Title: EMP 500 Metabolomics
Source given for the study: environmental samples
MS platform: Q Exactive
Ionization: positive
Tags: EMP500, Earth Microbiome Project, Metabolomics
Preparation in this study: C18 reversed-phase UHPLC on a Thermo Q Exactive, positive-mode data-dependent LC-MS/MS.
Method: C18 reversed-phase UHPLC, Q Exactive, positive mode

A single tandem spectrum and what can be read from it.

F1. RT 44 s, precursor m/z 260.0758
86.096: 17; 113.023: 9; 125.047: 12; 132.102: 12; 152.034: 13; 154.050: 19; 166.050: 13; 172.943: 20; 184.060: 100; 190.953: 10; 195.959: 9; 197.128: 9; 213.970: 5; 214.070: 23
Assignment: Likely formula C10H13NO7 ([M+H]+, ion C10H14NO7+).
Ranked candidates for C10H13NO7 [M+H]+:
- COC1CC2C(=O)NC(C(=O)O)(C(=O)O)C2(C)O1, p=0.10
- COC(=O)C1CN(C(=O)OCC(=O)O)CCC1=O (in silico), p=0.05
- COC(=O)N1CCC(C(=O)OCC(=O)O)C(=O)C1 (in silico), p=0.05
- not listed, p=0.80
Peak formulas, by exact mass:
- 214.070 = C9H12NO5+
- 184.060 = C8H10NO4+
- 166.050 = C8H8NO3+
- 154.050 = C7H8NO3+
- 152.034 = C7H6NO3+
- 125.047 = C6H7NO2+•
- 113.023 = C5H5O3+
